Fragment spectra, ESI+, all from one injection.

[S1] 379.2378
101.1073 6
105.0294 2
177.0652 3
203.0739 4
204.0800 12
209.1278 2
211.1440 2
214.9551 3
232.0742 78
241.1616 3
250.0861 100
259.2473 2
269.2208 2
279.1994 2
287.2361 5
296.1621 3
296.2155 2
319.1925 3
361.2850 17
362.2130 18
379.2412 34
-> [M+NH4]+ of C24H27NO2: Octocrylene, CCCCC(CC)COC(=O)C(C#N)=C(c1ccccc1)c1ccccc1. RT 2.1 min.
Annotated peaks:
- 101.1073 C5H13N2+
- 204.0800 C15H10N+ from *C(C#N)=C(c1ccccc1)c1ccccc1
- 250.0861 C16H12NO2+ from *OC(=O)C(C#N)=C(c1ccccc1)c1ccccc1
- 362.2130 C24H28NO2+ (NH3 lost)
- 379.2412 C24H31N2O2+ (precursor)
Structure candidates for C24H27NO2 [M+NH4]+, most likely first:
- Octocrylene, CCCCC(CC)COC(=O)C(C#N)=C(c1ccccc1)c1ccccc1 90%
- none of these 10%

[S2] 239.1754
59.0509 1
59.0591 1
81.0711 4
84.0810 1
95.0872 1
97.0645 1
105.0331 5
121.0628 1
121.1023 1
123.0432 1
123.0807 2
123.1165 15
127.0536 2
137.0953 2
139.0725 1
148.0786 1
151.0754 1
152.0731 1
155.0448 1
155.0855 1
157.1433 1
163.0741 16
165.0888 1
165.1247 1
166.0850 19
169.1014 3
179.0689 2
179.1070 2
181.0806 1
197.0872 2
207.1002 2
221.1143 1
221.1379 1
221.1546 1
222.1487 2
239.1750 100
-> The ion is C13H23N2O2+. RT 0.4 min.
Annotated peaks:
- 84.0810 C5H10N+
- 105.0331 C7H5O+
- 123.0432 C7H7O2+
- 123.0807 C8H11O+
- 123.1165 C9H15+
- 127.0536 C10H7+
- 137.0953 C9H13O+
- 166.0850 C9H12NO2+ (C4H11N lost)
- 179.1070 C11H15O2+ (C2H8N2 lost)
- 222.1487 C13H20NO2+ (NH3 lost)
- 239.1750 C13H23N2O2+ (precursor)
Structure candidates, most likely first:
- 1-(2,2,6,6-tetramethylpiperidin-4-yl)pyrrolidine-2,5-dione, CC1(C)CC(N2C(=O)CCC2=O)CC(C)(C)N1 as [M+H]+ 30%
- 1-(2,2,6,6-tetramethylpiperidin-4-yl)pyrrolidine-2,4-dione, CC1(C)CC(N2CC(=O)CC2=O)CC(C)(C)N1 as [M+H]+ 9%
- 3-(2,2,6,6-tetramethylpiperidin-4-yl)pyrrolidine-2,5-dione, CC1(C)CC(C2CC(=O)NC2=O)CC(C)(C)N1 as [M+H]+ 8%
- CC1(C)CC(NC(=O)CCC(=O)O)CC(C)(C)N1 as [M+H-H2O]+ 4%
- none of these 49%

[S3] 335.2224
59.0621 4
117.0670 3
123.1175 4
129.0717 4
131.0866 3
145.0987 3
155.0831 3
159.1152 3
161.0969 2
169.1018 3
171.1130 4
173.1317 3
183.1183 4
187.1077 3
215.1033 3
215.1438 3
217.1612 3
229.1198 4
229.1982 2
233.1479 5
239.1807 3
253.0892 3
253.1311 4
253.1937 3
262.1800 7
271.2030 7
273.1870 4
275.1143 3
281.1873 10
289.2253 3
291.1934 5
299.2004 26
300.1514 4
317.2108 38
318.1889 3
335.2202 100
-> The ion is C20H31O4+. RT 0.4 min.
Annotated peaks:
- 123.1175 C9H15+
- 169.1018 C13H13+
- 173.1317 C13H17+
- 215.1438 C15H19O+
- 253.1937 C19H25+ (CH6O4 lost)
- 291.1934 C18H27O3+ (C2H4O lost)
- 299.2004 C20H27O2+ (2 H2O lost)
- 317.2108 C20H29O3+ (H2O lost)
- 335.2202 C20H31O4+ (precursor)

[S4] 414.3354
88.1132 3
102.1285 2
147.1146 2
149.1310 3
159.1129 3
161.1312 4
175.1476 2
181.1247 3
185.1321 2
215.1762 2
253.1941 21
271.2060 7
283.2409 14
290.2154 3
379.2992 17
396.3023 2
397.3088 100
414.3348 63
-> The ion is C27H44NO2+. RT 1.4 min.
Annotated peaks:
- 253.1941 C19H25+
- 271.2060 C19H27O+
- 283.2409 C21H31+
- 379.2992 C27H39O+ (H2O + NH3 lost)
- 397.3088 C27H41O2+ (NH3 lost)
- 414.3348 C27H44NO2+ (precursor)

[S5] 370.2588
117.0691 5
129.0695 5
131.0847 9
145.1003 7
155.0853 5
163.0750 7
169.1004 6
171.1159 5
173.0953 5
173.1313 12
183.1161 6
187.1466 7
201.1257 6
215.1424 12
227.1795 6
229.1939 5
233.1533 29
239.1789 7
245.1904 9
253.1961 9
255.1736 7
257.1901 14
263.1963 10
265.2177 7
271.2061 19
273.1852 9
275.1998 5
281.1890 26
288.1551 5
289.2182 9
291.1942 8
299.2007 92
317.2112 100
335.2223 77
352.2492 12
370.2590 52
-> Likely formula C20H32O5 ([M+NH4]+, ion C20H36NO5+). Likely class: Fatty Acyls. RT 0.4 min.
Annotated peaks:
- 117.0691 C9H9+
- 129.0695 C10H9+
- 131.0847 C10H11+
- 145.1003 C11H13+
- 155.0853 C12H11+
- 163.0750 C10H11O2+
- 169.1004 C13H13+
- 171.1159 C13H15+
- 173.0953 C12H13O+
- 173.1313 C13H17+
- 183.1161 C14H15+
- 227.1795 C17H23+
- 229.1939 C17H25+
- 239.1789 C18H23+
- 245.1904 C17H25O+
- 253.1961 C19H25+
- 255.1736 C18H23O+
- 257.1901 C18H25O+
- 271.2061 C19H27O+ (CH9NO4 lost)
- 273.1852 C18H25O2+ (C2H11NO3 lost)
- 275.1998 C18H27O2+ (C2H9NO3 lost)
- 281.1890 C20H25O+ (H11NO4 lost)
- 291.1942 C18H27O3+ (C2H9NO2 lost)
- 299.2007 C20H27O2+ (H9NO3 lost)
- 317.2112 C20H29O3+ (2 H2O + NH3 lost)
- 335.2223 C20H31O4+ (H2O + NH3 lost)
- 352.2492 C20H34NO4+ (H2O lost)
- 370.2590 C20H36NO5+ (precursor)
Structure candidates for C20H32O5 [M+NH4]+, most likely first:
- Prostaglandin E2, CCCCCC(O)C=CC1C(O)CC(=O)C1CC=CCCCC(=O)O 30%
- PGI2, CCCCCC(O)C=CC1C(O)CC2OC(=CCCCC(=O)O)CC21 12%
- CCCCCC=CCC1C(=O)CC(O)C1C=CC(O)CCCC(=O)O 5%
- CCCCCC1C(O)CC(=O)C1C=CC(O)CC=CCCCC(=O)O 5%
- Thromboxane A2, CCCCCC(O)C=CC1OC2CC(O2)C1CC=CCCCC(=O)O 4%
- none of these 44%

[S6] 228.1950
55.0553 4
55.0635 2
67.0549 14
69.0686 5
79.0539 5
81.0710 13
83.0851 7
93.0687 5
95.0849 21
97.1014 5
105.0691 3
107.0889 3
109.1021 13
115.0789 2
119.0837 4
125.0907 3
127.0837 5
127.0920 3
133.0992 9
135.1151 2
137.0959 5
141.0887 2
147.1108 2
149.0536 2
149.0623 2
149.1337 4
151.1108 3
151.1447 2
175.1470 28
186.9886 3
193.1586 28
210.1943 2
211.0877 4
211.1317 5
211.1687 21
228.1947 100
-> The ion is C13H26NO2+. Likely class: Fatty Acyls. RT 3.0 min.
Annotated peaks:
- 67.0549 C5H7+
- 79.0539 C6H7+
- 83.0851 C6H11+
- 95.0849 C7H11+
- 97.1014 C7H13+
- 105.0691 C8H9+
- 151.1108 C10H15O+ (C3H11NO lost)
- 175.1470 C13H19+ (2 H2O + NH3 lost)
- 193.1586 C13H21O+ (H2O + NH3 lost)
- 211.1687 C13H23O2+ (NH3 lost)
- 228.1947 C13H26NO2+ (precursor)

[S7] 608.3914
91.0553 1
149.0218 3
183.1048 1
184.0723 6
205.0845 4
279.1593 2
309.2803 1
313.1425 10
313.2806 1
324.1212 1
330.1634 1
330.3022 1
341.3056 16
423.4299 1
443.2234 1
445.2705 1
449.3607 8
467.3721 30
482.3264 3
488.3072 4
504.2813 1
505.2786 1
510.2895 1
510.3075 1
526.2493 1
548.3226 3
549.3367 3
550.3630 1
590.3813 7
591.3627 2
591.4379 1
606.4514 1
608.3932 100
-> The ion is C30H59NO9P+. RT 2.8 min.
Annotated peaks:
- 184.0723 C5H15NO4P+
- 205.0845 C12H13O3+
- 279.1593 C16H23O4+
- 313.1425 C19H21O4+
- 341.3056 C21H41O3+
- 449.3607 C28H49O4+
- 467.3721 C28H51O5+
- 590.3813 C30H57NO8P+ (H2O lost)
- 591.3627 C30H56O9P+ (NH3 lost)
- 608.3932 C30H59NO9P+ (precursor)

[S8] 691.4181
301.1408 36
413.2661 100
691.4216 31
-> The ion is C40H60NaO8+. RT 4.3 min.
Annotated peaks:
- 301.1408 C16H22NaO4+
- 691.4216 C40H60NaO8+ (precursor)

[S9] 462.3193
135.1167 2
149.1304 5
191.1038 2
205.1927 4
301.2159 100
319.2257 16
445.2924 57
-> The ion is C27H44NO5+. RT 1.6 min.
Annotated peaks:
- 301.2159 C20H29O2+
- 319.2257 C20H31O3+
- 445.2924 C27H41O5+ (NH3 lost)

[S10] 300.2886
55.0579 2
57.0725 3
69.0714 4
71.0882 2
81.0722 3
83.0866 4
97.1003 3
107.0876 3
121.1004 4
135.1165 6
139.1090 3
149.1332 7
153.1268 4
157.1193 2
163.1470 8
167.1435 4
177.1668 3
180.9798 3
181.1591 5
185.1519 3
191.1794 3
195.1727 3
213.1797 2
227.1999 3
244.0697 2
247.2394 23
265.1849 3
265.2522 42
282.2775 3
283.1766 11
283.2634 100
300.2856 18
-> The ion is C18H38NO2+. RT 3.0 min.
Annotated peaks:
- 135.1165 C10H15+
- 149.1332 C11H17+
- 163.1470 C12H19+
- 265.2522 C18H33O+ (H2O + NH3 lost)
- 283.2634 C18H35O2+ (NH3 lost)

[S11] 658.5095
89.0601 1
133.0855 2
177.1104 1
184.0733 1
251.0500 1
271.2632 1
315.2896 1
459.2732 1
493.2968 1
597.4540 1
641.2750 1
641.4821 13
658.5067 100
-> Likely formula C33H68O11 ([M+NH4]+, ion C33H72NO11+). RT 2.0 min.
Annotated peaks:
- 89.0601 C4H9O2+
- 133.0855 C6H13O3+
- 271.2632 C17H35O2+
- 315.2896 C19H39O3+
- 597.4540 C31H65O10+ (C2H7NO lost)
- 641.4821 C33H69O11+ (NH3 lost)
- 658.5067 C33H72NO11+ (precursor)
Structure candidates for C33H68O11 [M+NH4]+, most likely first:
- C13-Alcohol-10-ethoxylate, CCCCCCCCCCCCCOCCOCCOCCOCCOCCOCCOCCOCCOCCOCCO 38%
- CC(C)CCCCCCCCCCOCCOCCOCCOCCOCCOCCOCCOCCOCCOCCO 16%
- none of these 46%

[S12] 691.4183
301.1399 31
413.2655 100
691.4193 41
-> The ion is C40H60NaO8+. RT 3.3 min.
Annotated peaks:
- 301.1399 C16H22NaO4+
- 413.2655 C24H38NaO4+
- 691.4193 C40H60NaO8+ (precursor)

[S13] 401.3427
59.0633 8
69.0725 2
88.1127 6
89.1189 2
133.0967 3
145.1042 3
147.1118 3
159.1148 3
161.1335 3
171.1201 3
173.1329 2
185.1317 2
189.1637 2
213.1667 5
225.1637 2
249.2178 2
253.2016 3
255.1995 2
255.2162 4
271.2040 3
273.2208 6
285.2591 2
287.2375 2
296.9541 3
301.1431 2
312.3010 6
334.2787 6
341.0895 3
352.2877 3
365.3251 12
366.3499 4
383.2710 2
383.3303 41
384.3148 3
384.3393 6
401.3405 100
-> The ion is C27H45O2+. Likely class: Steroids and steroid derivatives. RT 2.6 min.
Annotated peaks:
- 185.1317 C14H17+
- 189.1637 C14H21+
- 271.2040 C19H27O+
- 273.2208 C19H29O+
- 287.2375 C20H31O+
- 383.3303 C27H43O+ (H2O lost)
- 384.3393 C27H44O+•
- 401.3405 C27H45O2+ (precursor)
Structure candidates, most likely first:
- 20,22-dihydroxycholesterol, CC(C)CCC(O)C(C)(O)C1CCC2C3CC=C4CC(O)CCC4(C)C3CCC21C as [M+H-H2O]+ 27%
- alfacalcidol, C=C1C(=CC=C2CCCC3(C)C2CCC3C(C)CCCC(C)C)CC(O)CC1O as [M+H]+ 16%
- 7alpha,25-dihydroxycholesterol, CC(CCCC(C)(C)O)C1CCC2C3C(O)C=C4CC(O)CCC4(C)C3CCC12C as [M+H-H2O]+ 10%
- cholesta-5,7-dien-3beta,25-diol, CC(CCCC(C)(C)O)C1CCC2C3=CC=C4CC(O)CCC4(C)C3CCC21C as [M+H]+ 8%
- 24-oxocholesterol (LMST01010133), CC(C)C(=O)CCC(C)C1CCC2C3CC=C4CC(O)CCC4(C)C3CCC12C as [M+H]+ 4%
- none of these 35%

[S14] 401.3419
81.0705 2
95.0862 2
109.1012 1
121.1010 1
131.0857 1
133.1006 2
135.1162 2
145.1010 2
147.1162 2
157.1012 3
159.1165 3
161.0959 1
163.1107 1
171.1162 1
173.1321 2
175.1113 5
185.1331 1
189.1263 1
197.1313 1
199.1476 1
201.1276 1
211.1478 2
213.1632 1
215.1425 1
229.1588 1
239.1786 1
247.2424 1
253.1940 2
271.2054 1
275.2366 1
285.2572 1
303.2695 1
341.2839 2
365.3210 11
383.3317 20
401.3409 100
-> Likely formula C27H44O2 ([M+H]+, ion C27H45O2+). Likely class: Steroids and steroid derivatives. RT 3.7 min.
Annotated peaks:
- 81.0705 C6H9+
- 95.0862 C7H11+
- 109.1012 C8H13+
- 121.1010 C9H13+
- 131.0857 C10H11+
- 133.1006 C10H13+
- 135.1162 C10H15+
- 145.1010 C11H13+
- 147.1162 C11H15+
- 157.1012 C12H13+
- 159.1165 C12H15+
- 161.0959 C11H13O+
- 163.1107 C11H15O+
- 171.1162 C13H15+
- 173.1321 C13H17+
- 175.1113 C12H15O+
- 185.1331 C14H17+
- 189.1263 C13H17O+
- 197.1313 C15H17+
- 199.1476 C15H19+
- 201.1276 C14H17O+
- 211.1478 C16H19+
- 213.1632 C16H21+
- 215.1425 C15H19O+
- 229.1588 C16H21O+
- 247.2424 C18H31+
- 271.2054 C19H27O+
- 275.2366 C19H31O+
- 285.2572 C21H33+
- 303.2695 C21H35O+ (C6H10O lost)
- 341.2839 C24H37O+ (C3H8O lost)
- 365.3210 C27H41+ (2 H2O lost)
- 383.3317 C27H43O+ (H2O lost)
- 401.3409 C27H45O2+ (precursor)
Structure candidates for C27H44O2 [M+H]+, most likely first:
- 7-Oxocholesterol, CC(C)CCCC(C)C1CCC2C3C(=O)C=C4CC(O)CCC4(C)C3CCC12C 24%
- CC1=C(C=CC2=CCCC3(C)C2CCC3C(C)CCCC(C)C)CC(O)CC1O 9%
- 7-Dehydrocholesterol 5,6-oxide, CC(C)CCCC(C)C1CCC2C3=CC4OC45CC(O)CCC5(C)C3CCC21C 9%
- CC(C)CCCC(C)C1CCC2C3C(=O)C4OC45CCCCC5(C)C3CCC12C 7%
- none of these 51%

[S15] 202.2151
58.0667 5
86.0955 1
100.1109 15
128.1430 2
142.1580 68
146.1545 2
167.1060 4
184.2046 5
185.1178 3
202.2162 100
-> Likely formula C12H27NO ([M+H]+, ion C12H28NO+). RT 0.5 min.
Annotated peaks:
- 100.1109 C6H14N+
- 142.1580 C9H20N+ (C3H8O lost)
- 184.2046 C12H26N+ (H2O lost)
- 202.2162 C12H28NO+ (precursor)
Structure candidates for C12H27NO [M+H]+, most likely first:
- 4-(dibutylamino)butan-2-ol, CCCCN(CCCC)CCC(C)O (in silico) 16%
- none of these 84%

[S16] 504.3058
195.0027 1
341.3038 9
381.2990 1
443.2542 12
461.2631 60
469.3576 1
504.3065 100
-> [M+Na]+ of LPE 18:0, C23H48NO7P; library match, given at the level the spectrum supports. RT 2.4 min.
Annotated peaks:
- 195.0027 C3H9NaO6P+
- 341.3038 C21H41O3+
- 443.2542 C21H41NaO6P+ (C2H7NO lost)
- 461.2631 C21H43NaO7P+ (C2H5N lost)
- 504.3065 C23H48NNaO7P+ (precursor)

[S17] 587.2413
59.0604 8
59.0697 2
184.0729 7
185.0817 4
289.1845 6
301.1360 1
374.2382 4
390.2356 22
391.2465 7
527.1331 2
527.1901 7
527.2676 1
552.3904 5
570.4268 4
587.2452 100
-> Level 4: C30H32FN8O2P | [M+H]+. RT 1.4 min.
Annotated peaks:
- 527.1901 C29H27FN5O2P+•
- 587.2452 C30H33FN8O2P+ (precursor)

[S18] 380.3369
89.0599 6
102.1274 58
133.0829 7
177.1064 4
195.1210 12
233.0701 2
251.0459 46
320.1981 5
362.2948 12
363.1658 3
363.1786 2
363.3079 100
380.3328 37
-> The ion is C20H46NO5+. Likely class: Organooxygen compounds. RT 1.9 min.
Annotated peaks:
- 363.3079 C20H43O5+ (NH3 lost)
- 380.3328 C20H46NO5+ (precursor)

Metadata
Organism: Mus musculus
Material: macrophages
Genotype: RAGE knockout
Treatment: BSA (control)
Method: QTOF positive mode
Study: Metabolomics Workbench ST000684 - GNPS - Effect of fatty acids on macrophage (wild type versus knockout) lipid levels
Keywords: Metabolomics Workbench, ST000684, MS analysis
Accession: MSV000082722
